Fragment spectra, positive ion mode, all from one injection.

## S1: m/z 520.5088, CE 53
520.5092 100 = C34H66NO2+ (precursor); 55.0546 23 = C4H7+; 67.0544 22 = C5H7+; 79.0544 18 = C6H7+; 264.2686 18 = C18H34N+; 82.0654 15 = C5H8N+; 81.0700 12 = C6H9+; 93.0699 11 = C7H9+; 69.0701 10 = C5H9+; 354.4370 7; 75.9791 7; 193.9964 7; 127.0615 7
Call: Cer 18:1;O2/16:0, C34H67NO3, [M+H-H2O]+; ceramide by its class-specific fragments. Double-bond positions are not determined. Retention time: 25.9 min.

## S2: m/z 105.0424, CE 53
64.0160 100 = C2H3NNa+ loss of C2H3N; 59.0690 19; 82.0993 9; 96.9181 8
Call: Composition C4H6N2Na+; not identified further. Another ion of the same compound would help confirm this. Estimated probability 0.96. Retention time: 26.0 min.

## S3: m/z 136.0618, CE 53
136.0619 100 = C5H6N5+ (precursor); 119.0359 18 = C5H3N4+ loss of NH3; 92.0243 8 = C4H2N3+ loss of CH4N2; 67.0293 4 = C3H3N2+ loss of C2H3N3; 94.0406 4 = C4H4N3+ loss of CH2N2; 91.0546 4; 54.9211 3
Call: Composition C5H6N5+; not identified further. Estimated probability 1.00. Retention time: 26.0 min.

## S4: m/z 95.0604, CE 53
54.0343 100 = C3H4N+ loss of C2H3N; 55.0420 2
Call: Composition C5H7N2+; not identified further. Estimated probability 1.00. Retention time: 26.1 min.

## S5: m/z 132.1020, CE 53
86.0966 100 = C5H12N+ loss of CH2O2; 90.0550 8 = C3H8NO2+ loss of C3H6; 69.0700 7 = C5H9+ loss of CH5NO2; 132.1022 6 = C6H14NO2+ (precursor); 87.0442 3; 119.1572 3; 58.0654 2
Call: C6H14NO2+; most likely C6H13NO2 as [M+H]+. No structure assigned. Likely class: Carboxylic acids and derivatives. Estimated probability 0.98. Retention time: 26.1 min.
Structure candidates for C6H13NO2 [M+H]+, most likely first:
  2-(propylamino)propanoic acid, CCCNC(C)C(=O)O 0.10
  Leucine, CC(C)CC(N)C(=O)O 0.09
  other 0.81

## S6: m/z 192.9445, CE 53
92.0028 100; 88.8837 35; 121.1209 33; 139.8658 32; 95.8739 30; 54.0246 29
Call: Unassigned. Retention time: 26.1 min.

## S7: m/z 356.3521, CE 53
72.0810 100 = C4H10N+; 356.3527 97 = C22H46NO2+ (precursor); 90.0914 18 = C4H12NO+; 311.2952 15 = C20H39O2+ loss of C2H7N; 92.0035 8; 67.0546 8 = C5H7+; 313.0721 7; 115.9905 7; 57.0576 6; 57.0703 6 = C4H9+; 62.0159 5
Call: C22H46NO2+; most likely C22H45NO2 as [M+H]+. No structure assigned. Likely class: Fatty Acyls. Estimated probability 0.96. Retention time: 26.1 min.
Structure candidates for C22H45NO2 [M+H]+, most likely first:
  2-(dimethylamino)ethyl octadecanoate, CCCCCCCCCCCCCCCCCC(=O)OCCN(C)C 0.28
  1-(dimethylamino)ethyl octadecanoate, CCCCCCCCCCCCCCCCCC(=O)OC(C)N(C)C 0.04
  other 0.68

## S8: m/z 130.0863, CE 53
88.0394 100 = C3H6NO2+ loss of C3H6; 71.0130 83 = C3H3O2+ loss of C3H9N; 84.0810 59 = C5H10N+ loss of CH2O2; 130.0867 12 = C6H12NO2+ (precursor); 74.0964 12 = C4H12N+ loss of C2O2; 57.0702 11 = C4H9+ loss of C2H3NO2; 92.0026 9; 85.0398 5; 70.0654 5 = C4H8N+ loss of C2H4O2; 56.0498 5 = C3H6N+ loss of C3H6O2; 60.0560 5; 67.1003 3
Call: C6H12NO2+; most likely C6H11NO2 as [M+H]+. No structure assigned. Estimated probability 0.93. Retention time: 26.2 min.
Structure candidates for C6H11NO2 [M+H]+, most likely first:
  CC(C)NC(=O)C=CO (in silico) 0.09
  3-propoxyprop-2-enamide, CCCOC=CC(N)=O 0.03
  3-hydroxy-N-propylprop-2-enamide, CCCNC(=O)C=CO 0.03
  other 0.85

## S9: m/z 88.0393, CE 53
71.0129 100 = C3H3O2+ loss of NH3; 70.0653 81; 88.0395 27 = C3H6NO2+ (precursor); 57.0453 8; 51.9577 8
Call: Composition C3H6NO2+; not identified further. Estimated probability 1.00. Retention time: 26.2 min.

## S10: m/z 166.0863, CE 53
120.0810 100 = C8H10N+ phenylalanine immonium; 103.0545 36 = C8H7+ loss of CH5NO2; 95.0493 8 = C6H7O+ loss of C3H5NO; 79.0545 5 = C6H7+ loss of C3H5NO2; 91.0541 4 = C7H7+ benzyl/tropylium; 166.0860 4 = C9H12NO2+ (precursor); 105.0446 4; 93.0699 3 = C7H9+ loss of C2H3NO2; 78.0672 3; 92.0040 2; 77.0389 2
Call: Phenylalanine, C9H11NO2, [M+H]+, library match (level 2). SMILES NC(Cc1ccccc1)C(=O)O. (Carboxylic acids and derivatives). Retention time: 26.2 min.

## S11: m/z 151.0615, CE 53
151.0617 100 = C6H7N4O+ (precursor); 110.0351 11 = C4H4N3O+ loss of C2H3N; 133.0513 6 = C6H5N4+ loss of H2O; 94.0401 5 = C4H4N3+ loss of C2H3NO; 55.0295 4 = C2H3N2+ loss of C4H4N2O; 124.0505 4 = C5H6N3O+ loss of HCN; 82.0400 3 = C3H4N3+ loss of C3H3NO; 106.0403 2 = C5H4N3+ loss of CH3NO; 69.0448 2 = C3H5N2+ loss of C3H2N2O; 108.0555 2 = C5H6N3+ loss of HNCO; 81.0448 2 = C4H5N2+ loss of C2H2N2O; 96.0559 1 = C4H6N3+ loss of C2HNO; 67.0293 1 = C3H3N2+ loss of C3H4N2O; 87.0041 1
Call: Composition C6H7N4O+; not identified further. Likely class: Imidazopyrimidines. Estimated probability 1.00. Retention time: 26.3 min.

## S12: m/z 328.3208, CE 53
328.3214 100 = C20H42NO2+ (precursor); 72.0810 79 = C4H10N+; 283.2631 21 = C18H35O2+ loss of C2H7N; 90.0915 15 = C4H12NO+; 57.0702 12 = C4H9+; 70.0652 9 = C4H8N+; 59.0400 4; 161.9291 4; 249.8173 4; 71.0856 4 = C5H11+; 178.0444 4; 183.1158 4; 211.0538 4; 91.0193 4
Call: C20H42NO2+; most likely C20H41NO2 as [M+H]+. No structure assigned. Likely class: Fatty Acyls. Estimated probability 0.96. Retention time: 26.3 min.
Structure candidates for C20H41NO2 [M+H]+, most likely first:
  2-(dimethylamino)ethyl hexadecanoate, CCCCCCCCCCCCCCCC(=O)OCCN(C)C 0.16
  1-(dimethylamino)ethyl hexadecanoate, CCCCCCCCCCCCCCCC(=O)OC(C)N(C)C 0.09
  other 0.75

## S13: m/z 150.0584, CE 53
56.0499 100 = C3H6N+ loss of C2H6O2S; 61.0110 92 = C2H5S+ loss of C3H7NO2; 104.0530 67 = C4H10NS+ loss of CH2O2; 133.0318 43 = C5H9O2S+ loss of NH3; 102.0552 21 = C4H8NO2+ loss of CH4S; 150.0582 17 = C5H12NO2S+ (precursor); 74.0604 11 = C3H8NO+ loss of C2H4OS; 74.0234 10 = C2H4NO2+ loss of C3H8S; 93.0578 10; 137.0272 8; 119.0687 8; 74.0092 8
Call: Level 2: Methionine | C5H11NO2S | [M+H]+ | CSCCC(N)C(=O)O. Retention time: 26.3 min.

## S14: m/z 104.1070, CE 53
58.0655 100 = C3H8N+ loss of C2H6O; 104.1071 37 = C5H14NO+ (precursor); 87.0442 12; 60.0811 11 = C3H10N+ loss of C2H4O; 92.0044 5; 86.0602 3; 69.0337 3
Call: Composition C5H14NO+; not identified further. Likely class: Organonitrogen compounds. Estimated probability 1.00. Retention time: 26.3 min.

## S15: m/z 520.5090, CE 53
520.5094 100 = C34H66NO2+ (precursor); 92.0006 22; 264.2692 16 = C18H34N+; 67.0545 16 = C5H7+; 55.0546 14 = C4H7+; 69.0703 10 = C5H9+; 82.0654 10 = C5H8N+; 79.0541 10 = C6H7+; 92.0067 9; 95.0492 9 = C6H7O+; 91.0545 6 = C7H7+; 58.9580 6
Call: ceramide; Cer 18:1;O2/16:0; C34H67NO3; [M+H-H2O]+. Retention time: 26.3 min.

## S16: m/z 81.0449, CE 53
54.0343 100 = C3H4N+ loss of HCN; 81.0449 58 = C4H5N2+ (precursor); 53.9979 42
Call: C4H5N2+; most likely C4H4N2 as [M+H]+. No structure assigned. Estimated probability 0.90. Retention time: 26.4 min.
Structure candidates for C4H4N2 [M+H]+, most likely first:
  Pyrimidine, c1cncnc1 0.30
  Pyrazine, c1cnccn1 0.17
  Succinonitrile, N#CCCC#N 0.09
  Pyridazine, c1ccnnc1 0.08
  cyclobut-3-ene-1,2-diimine, N=c1ccc1=N 0.06
  other 0.30

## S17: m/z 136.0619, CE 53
136.0620 100 = C5H6N5+ (precursor); 119.0353 23 = C5H3N4+ loss of NH3; 92.0245 7 = C4H2N3+ loss of CH4N2; 91.0544 6; 131.1118 4; 87.9538 4; 67.0292 4 = C3H3N2+ loss of C2H3N3
Call: Composition C5H6N5+; not identified further. Likely class: Imidazopyrimidines. Estimated probability 1.00. Retention time: 26.4 min.

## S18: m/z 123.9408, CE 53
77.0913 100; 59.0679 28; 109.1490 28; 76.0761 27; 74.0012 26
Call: Not annotated. Retention time: 26.4 min.

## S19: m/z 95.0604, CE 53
54.0343 100 = C3H4N+ loss of C2H3N; 55.0420 3; 95.0605 2 = C5H7N2+ (precursor)
Call: Composition C5H7N2+; not identified further. Estimated probability 1.00. Retention time: 26.4 min.

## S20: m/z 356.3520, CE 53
356.3528 100 = C22H46NO2+ (precursor); 72.0809 83 = C4H10N+; 90.0913 16 = C4H12NO+; 311.2952 15 = C20H39O2+ loss of C2H7N; 70.0653 12 = C4H8N+; 57.0702 11 = C4H9+
Call: C22H46NO2+; most likely C22H45NO2 as [M+H]+. No structure assigned. Likely class: Fatty Acyls. Estimated probability 0.99. Retention time: 26.5 min.
Structure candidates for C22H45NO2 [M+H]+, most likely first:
  2-(dimethylamino)ethyl octadecanoate, CCCCCCCCCCCCCCCCCC(=O)OCCN(C)C 0.28
  1-(dimethylamino)ethyl octadecanoate, CCCCCCCCCCCCCCCCCC(=O)OC(C)N(C)C 0.04
  other 0.68

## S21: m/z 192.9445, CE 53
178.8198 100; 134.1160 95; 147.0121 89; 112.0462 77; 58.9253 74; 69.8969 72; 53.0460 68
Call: Not annotated. Retention time: 26.5 min.

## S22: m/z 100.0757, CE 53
87.0681 100; 61.0400 86; 72.0446 28 = C3H6NO+ loss of C2H4; 61.0287 16; 58.0655 11 = C3H8N+ loss of C2H2O; 70.0654 5 = C4H8N+ loss of CH2O; 60.0447 4; 56.0499 4; 66.8844 3
Call: Composition C5H10NO+; not identified further. Estimated probability 0.90. Retention time: 26.5 min.

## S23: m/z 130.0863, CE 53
88.0394 100 = C3H6NO2+ loss of C3H6; 71.0129 82 = C3H3O2+ loss of C3H9N; 84.0809 30 = C5H10N+ loss of CH2O2; 57.0702 10 = C4H9+ loss of C2H3NO2; 74.0962 7 = C4H12N+ loss of C2O2; 92.0027 7; 85.0397 7; 130.0866 5 = C6H12NO2+ (precursor); 70.0653 4
Call: C6H12NO2+; most likely C6H11NO2 as [M+H]+. No structure assigned. Estimated probability 0.95. Retention time: 26.5 min.
Structure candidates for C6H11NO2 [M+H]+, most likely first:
  CC(C)NC(=O)C=CO (in silico) 0.09
  3-propoxyprop-2-enamide, CCCOC=CC(N)=O 0.03
  3-hydroxy-N-propylprop-2-enamide, CCCNC(=O)C=CO 0.03
  other 0.85

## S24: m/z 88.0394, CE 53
71.0129 100 = C3H3O2+ loss of NH3; 70.0653 53; 88.0394 21 = C3H6NO2+ (precursor); 50.9667 7
Call: Composition C3H6NO2+; not identified further. Estimated probability 1.00. Retention time: 26.5 min.

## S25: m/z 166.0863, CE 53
120.0810 100 = C8H10N+ phenylalanine immonium; 103.0544 55 = C8H7+ loss of CH5NO2; 95.0493 12 = C6H7O+ loss of C3H5NO; 91.0544 9 = C7H7+ benzyl/tropylium; 93.0699 6 = C7H9+ loss of C2H3NO2; 79.0545 6 = C6H7+ loss of C3H5NO2; 105.0449 4; 166.0856 3 = C9H12NO2+ (precursor); 53.0390 3 = C4H5+; 118.0655 2 = C8H8N+ loss of CH4O2; 121.0643 2
Call: Putatively Phenylalanine (C9H11NO2, [M+H]+): NC(Cc1ccccc1)C(=O)O. Retention time: 26.6 min.

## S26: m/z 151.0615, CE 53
151.0618 100 = C6H7N4O+ (precursor); 110.0351 10 = C4H4N3O+ loss of C2H3N; 133.0512 6 = C6H5N4+ loss of H2O; 55.0295 4 = C2H3N2+ loss of C4H4N2O; 94.0402 3 = C4H4N3+ loss of C2H3NO; 82.0400 3 = C3H4N3+ loss of C3H3NO; 108.0558 3 = C5H6N3+ loss of HNCO; 124.0507 3 = C5H6N3O+ loss of HCN; 67.0292 2 = C3H3N2+ loss of C3H4N2O; 79.0292 2 = C4H3N2+ loss of C2H4N2O; 106.0400 2 = C5H4N3+ loss of CH3NO; 69.0449 2 = C3H5N2+ loss of C3H2N2O; 87.0041 1; 81.0450 1 = C4H5N2+ loss of C2H2N2O
Call: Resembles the [M+H]+ spectrum of Hypoxanthine (O=c1[nH]cnc2[nH]cnc12, m/z 137.0458); the precursor differs by +CH2. Likely C6H6N4O, observed as [M+H]+. The formula is firmer than the structure. Retention time: 26.6 min.

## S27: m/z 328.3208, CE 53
328.3211 100 = C20H42NO2+ (precursor); 72.0809 85 = C4H10N+; 283.2632 26 = C18H35O2+ loss of C2H7N; 90.0916 25 = C4H12NO+; 57.0702 16 = C4H9+; 70.0653 8 = C4H8N+; 92.0033 6; 71.0857 6 = C5H11+; 200.0240 4; 141.0880 4; 243.8940 4
Call: C20H42NO2+; most likely C20H41NO2 as [M+H]+. No structure assigned. Estimated probability 0.98. Retention time: 26.6 min.
Structure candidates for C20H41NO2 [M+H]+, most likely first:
  2-(dimethylamino)ethyl hexadecanoate, CCCCCCCCCCCCCCCC(=O)OCCN(C)C 0.16
  1-(dimethylamino)ethyl hexadecanoate, CCCCCCCCCCCCCCCC(=O)OC(C)N(C)C 0.09
  other 0.75

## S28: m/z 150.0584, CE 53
56.0500 100 = C3H6N+ loss of C2H6O2S; 61.0110 78 = C2H5S+ loss of C3H7NO2; 104.0530 52 = C4H10NS+ loss of CH2O2; 133.0319 40 = C5H9O2S+ loss of NH3; 102.0551 30 = C4H8NO2+ loss of CH4S; 53.0843 16; 147.8474 15; 81.1033 14; 68.0089 13
Call: Level 2: Methionine | C5H11NO2S | [M+H]+ | C(CSC)C(N)C(=O)O Stereochemistry is not determined. Retention time: 26.6 min.

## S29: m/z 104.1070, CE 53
58.0655 100 = C3H8N+ loss of C2H6O; 104.1071 36 = C5H14NO+ (precursor); 60.0812 8 = C3H10N+ loss of C2H4O; 87.0442 4
Call: Composition C5H14NO+; not identified further. Likely class: Organonitrogen compounds. Estimated probability 1.00. Retention time: 26.7 min.

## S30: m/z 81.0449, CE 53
54.0343 100 = C3H4N+ loss of HCN; 81.0449 53 = C4H5N2+ (precursor); 53.9979 40
Call: C4H5N2+; most likely C4H4N2 as [M+H]+. No structure assigned. Estimated probability 0.90. Retention time: 26.7 min.
Structure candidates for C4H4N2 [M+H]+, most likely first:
  Pyrimidine, c1cncnc1 0.30
  Pyrazine, c1cnccn1 0.17
  Succinonitrile, N#CCCC#N 0.09
  Pyridazine, c1ccnnc1 0.08
  cyclobut-3-ene-1,2-diimine, N=c1ccc1=N 0.06
  other 0.30

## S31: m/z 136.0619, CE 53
136.0621 100 = C5H6N5+ (precursor); 119.0356 21 = C5H3N4+ loss of NH3; 92.0245 9 = C4H2N3+ loss of CH4N2; 94.0400 6 = C4H4N3+ loss of CH2N2; 67.0295 4 = C3H3N2+ loss of C2H3N3; 58.8993 3
Call: Formula only (level 4): C5H5N5, [M+H]+. Retention time: 26.8 min.

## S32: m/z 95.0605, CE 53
54.0343 100 = C3H4N+ loss of C2H3N
Call: Composition C5H7N2+; not identified further. Estimated probability 1.00. Retention time: 26.8 min.

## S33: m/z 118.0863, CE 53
74.0601 100 = C3H8NO+ loss of C2H4O; 52.0186 77 = C3H2N+ loss of C2H10O2; 56.0498 71 = C3H6N+ loss of C2H6O2; 79.0291 67; 103.0546 24; 85.0916 17; 86.9608 16; 58.0654 15 = C3H8N+ loss of C2H4O2; 89.9348 15; 102.0543 14 = C4H8NO2+ loss of CH4; 58.8887 13
Call: Composition C5H12NO2+; not identified further. Estimated probability 0.99. Retention time: 26.8 min.

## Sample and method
Sample origin: Mus musculus
MS platform: Thermo Q Exactive Orbitrap
Sample metadata: time: 4 h after injection; treatment: vehicle (saline); material: duodenum intestinal content; sample source: Intestinal content; chromatography: HILIC; Merck SeQuant ZIC-HILIC (150 x 2.1 mm, 5 µm)
Study: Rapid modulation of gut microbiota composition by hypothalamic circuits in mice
